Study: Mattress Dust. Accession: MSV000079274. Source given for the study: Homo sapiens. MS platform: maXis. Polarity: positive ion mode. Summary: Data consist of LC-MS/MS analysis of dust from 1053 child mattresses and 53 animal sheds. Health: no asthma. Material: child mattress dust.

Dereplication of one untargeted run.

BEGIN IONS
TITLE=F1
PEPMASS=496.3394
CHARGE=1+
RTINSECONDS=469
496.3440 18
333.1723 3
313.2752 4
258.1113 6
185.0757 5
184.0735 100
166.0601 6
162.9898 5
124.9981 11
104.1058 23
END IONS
Level 3: LPC 16:0 | C24H50NO7P | [M+H]+. The spectrum gives chain length, not branching or attachment site.
Peak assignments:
496.3440 C24H51NO7P+ (precursor)
313.2752 C19H37O3+
124.9981 C2H6O4P+
104.1058 C5H14NO+

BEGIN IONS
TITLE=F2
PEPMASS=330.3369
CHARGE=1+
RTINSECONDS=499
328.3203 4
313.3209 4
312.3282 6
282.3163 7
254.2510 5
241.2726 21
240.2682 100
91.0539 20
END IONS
Ion formula C20H44NO2+; adduct and structure open. (p = 0.99).
Peak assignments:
312.3282 C20H42NO+
282.3163 C19H40N+
240.2682 C16H34N+

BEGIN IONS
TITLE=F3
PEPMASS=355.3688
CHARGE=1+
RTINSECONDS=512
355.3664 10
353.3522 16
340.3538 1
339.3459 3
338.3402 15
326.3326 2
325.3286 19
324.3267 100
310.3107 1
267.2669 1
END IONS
C22H47N2O+; most likely C22H46N2O as [M+H]+. No structure assigned. (p = 0.97).
Candidates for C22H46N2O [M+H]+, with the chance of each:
N-[3-(methylamino)propyl]octadecanamide, CCCCCCCCCCCCCCCCCC(=O)NCCCNC 0.13
CCCCCCCCCCCCCCCCCC(=O)N(C)CCCN (in silico) 0.03
none of these 0.84
Peak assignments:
355.3664 C22H47N2O+ (precursor)
338.3402 C22H44NO+
324.3267 C21H42NO+

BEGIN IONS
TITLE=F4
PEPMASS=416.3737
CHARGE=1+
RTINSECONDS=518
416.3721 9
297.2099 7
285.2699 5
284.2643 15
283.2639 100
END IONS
Ion formula C24H50NO4+; adduct and structure open. Class: Fatty Acyls. (p = 0.99).
Peak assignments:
416.3721 C24H50NO4+ (precursor)
283.2639 C18H35O2+

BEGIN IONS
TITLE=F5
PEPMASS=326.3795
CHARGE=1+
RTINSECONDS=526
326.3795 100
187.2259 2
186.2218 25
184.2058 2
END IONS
Didecyl-dimethylammonium, CCCCCCCCCC[N+](C)(C)CCCCCCCCCC or a close isomer (C22H48N, [M]+). (p = 0.96).
Candidates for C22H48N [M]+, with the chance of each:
Didecyl-dimethylammonium, CCCCCCCCCC[N+](C)(C)CCCCCCCCCC 0.96
none of these 0.04
Peak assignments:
326.3795 C22H48N+ (precursor)
186.2218 C12H28N+
184.2058 C12H26N+

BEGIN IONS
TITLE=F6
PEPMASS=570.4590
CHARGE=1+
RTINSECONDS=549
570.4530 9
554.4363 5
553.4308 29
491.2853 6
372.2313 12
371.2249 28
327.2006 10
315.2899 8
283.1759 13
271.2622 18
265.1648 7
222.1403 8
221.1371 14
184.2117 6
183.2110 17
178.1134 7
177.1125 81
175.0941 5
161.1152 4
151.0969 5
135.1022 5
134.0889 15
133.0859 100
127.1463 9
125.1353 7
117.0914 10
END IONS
C29H64NO9+; most likely C29H60O9 as [M+NH4]+. No structure assigned. Class: Organooxygen compounds. (p = 0.99).
Candidates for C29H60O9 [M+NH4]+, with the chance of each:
CCCCCCCCCCCCCOCCOCCOCCOCCOCCOCCOCCOCCO 0.28
CC(C)CCCCCCCCCCOCCOCCOCCOCCOCCOCCOCCOCCO 0.10
none of these 0.62
Peak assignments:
570.4530 C29H64NO9+ (precursor)
553.4308 C29H61O9+
371.2249 C16H35O9+
327.2006 C14H31O8+
283.1759 C12H27O7+
271.2622 C17H35O2+
265.1648 C12H25O6+
221.1371 C10H21O5+
183.2110 C13H27+
177.1125 C8H17O4+
161.1152 C8H17O3+
151.0969 C6H15O4+
135.1022 C6H15O3+
133.0859 C6H13O3+
127.1463 C9H19+
117.0914 C6H13O2+

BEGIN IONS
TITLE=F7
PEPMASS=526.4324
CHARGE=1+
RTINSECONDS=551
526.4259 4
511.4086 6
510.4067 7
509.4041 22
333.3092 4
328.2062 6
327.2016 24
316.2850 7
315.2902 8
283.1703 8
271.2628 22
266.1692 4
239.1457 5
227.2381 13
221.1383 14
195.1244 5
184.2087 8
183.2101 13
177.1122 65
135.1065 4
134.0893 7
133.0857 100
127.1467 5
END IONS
C27H60NO8+; most likely C27H56O8 as [M+NH4]+. No structure assigned. Class: Organooxygen compounds. (p = 0.99).
Candidates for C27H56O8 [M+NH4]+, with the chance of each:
CCCCCCCCCCCCCOCCOCCOCCOCCOCCOCCOCCO 0.23
CC(C)CCCCCCCCCCOCCOCCOCCOCCOCCOCCOCCO 0.15
none of these 0.62
Peak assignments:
526.4259 C27H60NO8+ (precursor)
509.4041 C27H57O8+
327.2016 C14H31O8+
271.2628 C17H35O2+
227.2381 C15H31O+
195.1244 C8H19O5+
183.2101 C13H27+
127.1467 C9H19+

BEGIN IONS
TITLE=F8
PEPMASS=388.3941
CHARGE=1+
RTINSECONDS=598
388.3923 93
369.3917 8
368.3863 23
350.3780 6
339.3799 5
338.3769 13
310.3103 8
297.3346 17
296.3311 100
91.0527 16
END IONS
N-Benzyldimethylstearyl ammonium, CCCCCCCCCCCCCCCCCC[N+](C)(C)Cc1ccccc1 or a close isomer (C27H50N, [M]+). Class: Benzene and substituted derivatives. (p = 0.99).
Candidates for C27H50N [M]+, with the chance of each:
N-Benzyldimethylstearyl ammonium, CCCCCCCCCCCCCCCCCC[N+](C)(C)Cc1ccccc1 0.99
none of these 0.01
Peak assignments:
388.3923 C27H50N+ (precursor)
350.3780 C24H48N+
338.3769 C23H48N+
296.3311 C20H42N+
91.0527 C7H7+
